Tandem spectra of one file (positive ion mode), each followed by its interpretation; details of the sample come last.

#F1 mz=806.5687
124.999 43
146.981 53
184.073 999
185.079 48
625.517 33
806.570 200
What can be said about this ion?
Likely formula C46H80NO8P ([M+H]+, ion C46H81NO8P+). Class: Glycerophospholipids. (p = 0.91). RT = 655 s.
Peak formulas, by exact mass: 124.999: C2H6O4P+; 184.073: C5H15NO4P+; 806.570: C46H81NO8P+ (precursor)

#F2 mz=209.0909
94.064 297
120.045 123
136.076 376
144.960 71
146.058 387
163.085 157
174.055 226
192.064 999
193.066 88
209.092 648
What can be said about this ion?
C10H12N2O3, seen as [M+H]+; assigned to Kynurenine, Nc1ccccc1C(=O)CC(N)C(=O)O. (p = 0.94). RT = 46 s.
Peak formulas, by exact mass: 94.064: C6H8N+ (piece *c1ccccc1N); 136.076: C8H10NO+ (piece *CC(=O)c1ccccc1N); 146.058: C9H8NO+; 174.055: C10H8NO2+; 192.064: C10H10NO3+; 209.092: C10H13N2O3+ (precursor)
Possible structures for C10H12N2O3 [M+H]+ (probability): Kynurenine, Nc1ccccc1C(=O)CC(N)C(=O)O: 0.94; other: 0.06

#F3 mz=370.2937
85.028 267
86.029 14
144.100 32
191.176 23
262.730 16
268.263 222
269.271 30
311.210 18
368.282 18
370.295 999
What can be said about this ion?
Composition C21H40NO4+; not identified further. (p = 0.97). RT = 211 s.
Peak formulas, by exact mass: 85.028: C4H5O2+; 268.263: C17H34NO+; 370.295: C21H40NO4+ (precursor)

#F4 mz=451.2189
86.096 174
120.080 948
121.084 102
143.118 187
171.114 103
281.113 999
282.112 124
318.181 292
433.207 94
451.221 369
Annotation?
Likely formula C21H30N4O7 ([M+H]+, ion C21H31N4O7+). (p = 0.94). RT = 128 s.
Peak formulas, by exact mass: 86.096: C5H12N+; 120.080: C8H10N+; 143.118: C7H15N2O+; 281.113: C13H17N2O5+; 433.207: C21H29N4O6+; 451.221: C21H31N4O7+ (precursor)

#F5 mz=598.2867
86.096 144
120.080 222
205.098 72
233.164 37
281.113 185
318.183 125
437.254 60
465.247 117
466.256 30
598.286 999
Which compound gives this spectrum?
Likely formula C30H39N5O8 ([M+H]+, ion C30H40N5O8+). Class: Polypeptides. (p = 0.94). RT = 142 s.
Peak formulas, by exact mass: 86.096: C5H12N+; 120.080: C8H10N+; 233.164: C14H21N2O+; 281.113: C13H17N2O5+; 318.183: C22H24NO+; 598.286: C30H40N5O8+ (precursor)
Possible structures for C30H39N5O8 [M+H]+ (probability): CC(C)CC(NC(=O)CNC(=O)C(N)Cc1ccccc1)C(=O)NC(Cc1ccccc1)C(=O)NC(CC(=O)O)C(=O)O (in silico): 0.17; other: 0.83

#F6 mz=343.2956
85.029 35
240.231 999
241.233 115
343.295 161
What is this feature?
Composition C19H39N2O3+; not identified further. (p = 1.00). RT = 181 s.
Peak formulas, by exact mass: 240.231: C15H30NO+; 343.295: C19H39N2O3+ (precursor)

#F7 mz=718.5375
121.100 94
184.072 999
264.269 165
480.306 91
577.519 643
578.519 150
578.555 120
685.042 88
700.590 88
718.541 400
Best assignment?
Composition C39H77NO8P+; not identified further. (p = 0.99). RT = 518 s.
Peak formulas, by exact mass: 121.100: C9H13+; 184.072: C5H15NO4P+; 480.306: C23H47NO7P+; 577.519: C37H69O4+; 718.541: C39H77NO8P+ (precursor)

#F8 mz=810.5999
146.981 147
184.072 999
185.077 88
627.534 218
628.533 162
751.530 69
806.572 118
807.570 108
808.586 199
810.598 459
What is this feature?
Likely formula C46H84NO8P ([M+H]+, ion C46H85NO8P+). Class: Glycerophospholipids. (p = 0.93). RT = 663 s.
Peak formulas, by exact mass: 184.072: C5H15NO4P+; 627.534: C41H71O4+; 810.598: C46H85NO8P+ (precursor)

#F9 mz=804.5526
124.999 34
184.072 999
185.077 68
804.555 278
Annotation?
Lipid PC 38:7 (C46H78NO8P, [M+H]+); chains and positions are not fixed. (p = 1.00). RT = 613 s.
Peak formulas, by exact mass: 184.072: C5H15NO4P+; 804.555: C46H79NO8P+ (precursor)

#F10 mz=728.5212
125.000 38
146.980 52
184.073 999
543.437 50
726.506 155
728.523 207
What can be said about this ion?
Likely formula C40H74NO8P ([M+H]+, ion C40H75NO8P+). Class: Glycerophospholipids. (p = 0.90). RT = 617 s.
Peak formulas, by exact mass: 184.073: C5H15NO4P+; 543.437: C35H59O4+; 728.523: C40H75NO8P+ (precursor)

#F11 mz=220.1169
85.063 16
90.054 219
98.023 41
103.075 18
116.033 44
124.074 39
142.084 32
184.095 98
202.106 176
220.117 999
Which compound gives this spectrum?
pantothenic acid, C9H17NO5, [M+H]+, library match (level 2). SMILES CC(C)(CO)C(O)C(=O)NCCC(=O)O. RT = 96 s.
Peak formulas, by exact mass: 90.054: C3H8NO2+; 98.023: C4H4NO2+; 103.075: C5H11O2+ (piece *C(O)C(C)(C)CO); 116.033: C4H6NO3+ (piece *C(=O)NCCC(=O)O); 124.074: C7H10NO+; 184.095: C9H14NO3+; 202.106: C9H16NO4+; 220.117: C9H18NO5+ (precursor)

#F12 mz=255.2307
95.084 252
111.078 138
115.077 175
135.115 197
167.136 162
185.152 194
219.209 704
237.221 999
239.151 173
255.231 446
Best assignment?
Composition C16H31O2+; not identified further. Class: Lactones. (p = 1.00). RT = 400 s.
Peak formulas, by exact mass: 185.152: C11H21O2+; 219.209: C16H27+; 237.221: C16H29O+; 255.231: C16H31O2+ (precursor)
Possible structures for C16H30O2 [M+H]+ (probability): 5-hexadecanolide, CCCCCCCCCCCC1CCCC(=O)O1: 0.39; 5-Dodecyldihydro-2(3H)-furanone, CCCCCCCCCCCCC1CCC(=O)O1: 0.13; 7-decyloxepan-2-one, CCCCCCCCCCC1CCCCC(=O)O1: 0.04; other: 0.44

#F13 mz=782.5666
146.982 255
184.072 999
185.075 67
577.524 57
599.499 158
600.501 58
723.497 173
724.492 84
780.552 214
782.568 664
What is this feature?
Composition C42H82NNaO8P+; not identified further. (p = 0.97). RT = 627 s.
Peak formulas, by exact mass: 146.982: C2H5NaO4P+; 782.568: C42H82NNaO8P+ (precursor)

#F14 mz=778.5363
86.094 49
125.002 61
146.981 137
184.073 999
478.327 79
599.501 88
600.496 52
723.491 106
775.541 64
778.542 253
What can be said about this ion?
Likely formula C44H76NO8P ([M+H]+, ion C44H77NO8P+). (p = 0.90). RT = 599 s.
Peak formulas, by exact mass: 184.073: C5H15NO4P+; 478.327: C24H49NO6P+; 599.501: C39H67O4+; 600.496: C38H66NO4+; 723.491: C41H72O8P+; 778.542: C44H77NO8P+ (precursor)

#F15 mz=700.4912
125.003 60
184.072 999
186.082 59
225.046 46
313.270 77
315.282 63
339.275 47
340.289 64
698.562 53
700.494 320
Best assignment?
Fragments are those of a phosphatidylcholine. Mass fits PC 30:3, C38H70NO8P, as [M+H]+. RT = 544 s.
Peak formulas, by exact mass: 184.072: C5H15NO4P+; 700.494: C38H71NO8P+ (precursor)

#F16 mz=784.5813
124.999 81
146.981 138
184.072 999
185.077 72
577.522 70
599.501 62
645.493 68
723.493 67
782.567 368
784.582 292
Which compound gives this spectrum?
Likely formula C44H82NO8P ([M+H]+, ion C44H83NO8P+). Class: Glycerophospholipids. (p = 0.95). RT = 587 s.
Peak formulas, by exact mass: 124.999: C2H6O4P+; 184.072: C5H15NO4P+; 599.501: C39H67O4+; 784.582: C44H83NO8P+ (precursor)

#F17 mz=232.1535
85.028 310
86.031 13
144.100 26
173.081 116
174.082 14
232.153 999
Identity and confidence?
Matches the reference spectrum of CAR 4:0: C11H21NO4, ion [M+H]+. RT = 98 s.
Peak formulas, by exact mass: 85.028: C4H5O2+; 173.081: C8H13O4+; 232.153: C11H22NO4+ (precursor)

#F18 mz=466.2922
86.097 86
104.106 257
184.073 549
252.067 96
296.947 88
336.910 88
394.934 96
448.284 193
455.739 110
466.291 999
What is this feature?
[M+H]+ of LPC 14:1, C22H44NO7P (rule-based lipid annotation). RT = 200 s.
Peak formulas, by exact mass: 86.097: C5H12N+; 104.106: C5H14NO+; 184.073: C5H15NO4P+; 466.291: C22H45NO7P+ (precursor)

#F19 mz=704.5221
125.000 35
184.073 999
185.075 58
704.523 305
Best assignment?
Likely formula C38H74NO8P ([M+H]+, ion C38H75NO8P+). (p = 1.00). RT = 618 s.
Peak formulas, by exact mass: 184.073: C5H15NO4P+; 704.523: C38H75NO8P+ (precursor)

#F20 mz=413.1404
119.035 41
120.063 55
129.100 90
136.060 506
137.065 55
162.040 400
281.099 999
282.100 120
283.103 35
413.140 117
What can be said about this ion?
[M+H]+ of C15H20N6O8: N6-Threonylcarbamoyladenosine, CC(O)C(NC(=O)Nc1ncnc2c1ncn2C1OC(CO)C(O)C1O)C(=O)O, or an isomer much like it. Class: Purine nucleosides. (p = 0.90). RT = 109 s.
Peak formulas, by exact mass: 119.035: C5H3N4+; 162.040: C6H4N5O+; 281.099: C10H13N6O4+; 413.140: C15H21N6O8+ (precursor)
Possible structures for C15H20N6O8 [M+H]+ (probability): N6-Threonylcarbamoyladenosine, CC(O)C(NC(=O)Nc1ncnc2c1ncn2C1OC(CO)C(O)C1O)C(=O)O: 0.36; other: 0.64

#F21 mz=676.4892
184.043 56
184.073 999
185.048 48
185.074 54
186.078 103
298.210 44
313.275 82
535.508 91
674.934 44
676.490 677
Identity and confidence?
PC 28:1, C36H70NO8P, [M+H]+; phosphatidylcholine by its class-specific fragments. Only the total of carbons and double bonds is known. RT = 555 s.
Peak formulas, by exact mass: 184.073: C5H15NO4P+; 535.508: C35H67O3+; 676.490: C36H71NO8P+ (precursor)

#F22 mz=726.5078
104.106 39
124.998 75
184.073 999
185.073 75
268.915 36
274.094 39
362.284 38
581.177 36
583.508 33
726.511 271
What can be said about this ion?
[M+H]+ of PC 32:4, C40H72NO8P (rule-based lipid annotation). RT = 560 s.
Peak formulas, by exact mass: 184.073: C5H15NO4P+; 726.511: C40H73NO8P+ (precursor)

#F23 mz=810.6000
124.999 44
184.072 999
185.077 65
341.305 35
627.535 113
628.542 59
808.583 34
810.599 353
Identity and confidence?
Composition C44H86NNaO8P+; not identified further. (p = 0.95). RT = 629 s.
Peak formulas, by exact mass: 627.535: C41H71O4+; 810.599: C44H86NNaO8P+ (precursor)

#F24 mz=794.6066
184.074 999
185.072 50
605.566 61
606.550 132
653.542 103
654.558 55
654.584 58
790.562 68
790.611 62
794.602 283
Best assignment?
Lipid: PC O-38:5 (C46H84NO7P, [M+H]+). RT = 570 s.
Peak formulas, by exact mass: 654.558: C39H77NO4P+; 794.602: C46H85NO7P+ (precursor)

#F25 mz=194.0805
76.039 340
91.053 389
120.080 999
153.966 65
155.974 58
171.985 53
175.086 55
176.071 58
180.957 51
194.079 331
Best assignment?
Likely formula C10H11NO3 ([M+H]+, ion C10H12NO3+). (p = 0.92). RT = 120 s.
Peak formulas, by exact mass: 76.039: C2H6NO2+; 91.053: C7H7+; 120.080: C8H10N+; 194.079: C10H12NO3+ (precursor)
Possible structures for C10H11NO3 [M+H]+ (probability): Phenylacetylglycine, O=C(O)CNC(=O)Cc1ccccc1: 0.33; N-Formyl-phenylalanine, O=CNC(Cc1ccccc1)C(=O)O: 0.06; other: 0.61

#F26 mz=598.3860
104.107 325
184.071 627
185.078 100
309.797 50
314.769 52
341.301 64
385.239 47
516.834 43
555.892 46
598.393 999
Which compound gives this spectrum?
Fragments are those of a lysophosphatidylcholine. Mass fits LPC 24:5, C32H56NO7P, as [M+H]+. RT = 311 s.
Peak formulas, by exact mass: 104.107: C5H14NO+; 184.071: C5H15NO4P+

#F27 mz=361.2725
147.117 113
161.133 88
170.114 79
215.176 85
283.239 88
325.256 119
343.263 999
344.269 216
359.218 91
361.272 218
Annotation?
Composition C23H37O3+; not identified further. (p = 0.96). RT = 202 s.
Peak formulas, by exact mass: 161.133: C12H17+; 283.239: C21H31+; 343.263: C23H35O2+; 344.269: C23H36O2+•; 361.272: C23H37O3+ (precursor)

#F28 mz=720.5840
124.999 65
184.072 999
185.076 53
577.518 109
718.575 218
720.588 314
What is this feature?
ether phosphatidylcholine; PC O-32:0; C40H82NO7P; [M+H]+. RT = 580 s.
Peak formulas, by exact mass: 124.999: C2H6O4P+; 184.072: C5H15NO4P+; 577.518: C37H69O4+; 720.588: C40H83NO7P+ (precursor)

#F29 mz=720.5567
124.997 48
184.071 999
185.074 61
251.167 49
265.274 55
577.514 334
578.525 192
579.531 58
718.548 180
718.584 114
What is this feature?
Composition C39H79NO8P+; not identified further. (p = 1.00). RT = 546 s.
Peak formulas, by exact mass: 184.071: C5H15NO4P+; 577.514: C37H69O4+; 578.525: C33H73NO4P+

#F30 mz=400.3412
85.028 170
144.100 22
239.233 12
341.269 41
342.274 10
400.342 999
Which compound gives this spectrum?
Composition C23H46NO4+; not identified further. (p = 1.00). RT = 286 s.
Peak formulas, by exact mass: 85.028: C4H5O2+; 400.342: C23H46NO4+ (precursor)

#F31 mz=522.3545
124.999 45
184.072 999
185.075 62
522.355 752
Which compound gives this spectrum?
Composition C26H53NO7P+; not identified further. Class: Glycerophospholipids. (p = 1.00). RT = 265 s.
Peak formulas, by exact mass: 124.999: C2H6O4P+; 184.072: C5H15NO4P+; 522.355: C26H53NO7P+ (precursor)

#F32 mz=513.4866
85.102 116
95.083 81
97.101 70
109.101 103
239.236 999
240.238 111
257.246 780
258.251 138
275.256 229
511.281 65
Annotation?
Composition C32H65O4+; not identified further. (p = 0.96). RT = 463 s.
Peak formulas, by exact mass: 85.102: C6H13+; 97.101: C7H13+; 109.101: C8H13+; 239.236: C16H31O+; 257.246: C16H33O2+; 275.256: C16H35O3+

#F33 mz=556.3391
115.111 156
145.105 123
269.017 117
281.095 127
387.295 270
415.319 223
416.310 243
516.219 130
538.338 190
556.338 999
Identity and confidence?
[M+H]+ of LPE 24:5, C29H50NO7P (rule-based lipid annotation). RT = 306 s.
Peak formulas, by exact mass: 115.111: C7H15O+; 415.319: C27H43O3+; 556.338: C29H51NO7P+ (precursor)

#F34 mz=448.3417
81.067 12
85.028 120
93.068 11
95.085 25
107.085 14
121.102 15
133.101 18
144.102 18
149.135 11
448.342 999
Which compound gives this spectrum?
Level 3: C27H45NO4 | [M+H]+ | CAR 20:4 or isomer. RT = 266 s.
Peak formulas, by exact mass: 85.028: C4H5O2+; 93.068: C7H9+; 95.085: C7H11+; 107.085: C8H11+; 133.101: C10H13+; 144.102: C7H14NO2+; 448.342: C27H46NO4+ (precursor)

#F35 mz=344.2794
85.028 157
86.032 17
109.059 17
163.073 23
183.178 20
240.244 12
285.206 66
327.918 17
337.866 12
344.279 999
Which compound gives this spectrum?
Composition C19H38NO4+; not identified further. (p = 1.00). RT = 197 s.
Peak formulas, by exact mass: 85.028: C4H5O2+; 285.206: C16H29O4+; 344.279: C19H38NO4+ (precursor)

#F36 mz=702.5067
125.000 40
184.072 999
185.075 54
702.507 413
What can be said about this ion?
PC 30:2, C38H72NO8P, [M+H]+; phosphatidylcholine by its class-specific fragments. RT = 591 s.
Peak formulas, by exact mass: 184.072: C5H15NO4P+; 702.507: C38H73NO8P+ (precursor)

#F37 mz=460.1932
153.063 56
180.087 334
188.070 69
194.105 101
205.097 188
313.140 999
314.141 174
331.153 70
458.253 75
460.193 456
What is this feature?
[M+H]+ of C20H25N7O6: 5-methyltetrahydrofolic acid, CN1c2c(nc(N)[nH]c2=O)NCC1CNc1ccc(C(=O)NC(CCC(=O)O)C(=O)O)cc1, or an isomer much like it. (p = 0.94). RT = 103 s.
Peak formulas, by exact mass: 188.070: C11H10NO2+; 313.140: C15H17N6O2+; 460.193: C20H26N7O6+ (precursor)
Possible structures for C20H25N7O6 [M+H]+ (probability): 5-methyltetrahydrofolic acid, CN1c2c(nc(N)[nH]c2=O)NCC1CNc1ccc(C(=O)NC(CCC(=O)O)C(=O)O)cc1: 0.46; other: 0.54

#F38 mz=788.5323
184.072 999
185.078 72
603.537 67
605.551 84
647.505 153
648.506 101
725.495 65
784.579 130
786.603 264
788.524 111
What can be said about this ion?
Unknown. RT = 618 s

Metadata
Sample origin: Mus musculus
Acquired on: maXis
Health: autism spectrum disorder model
Study: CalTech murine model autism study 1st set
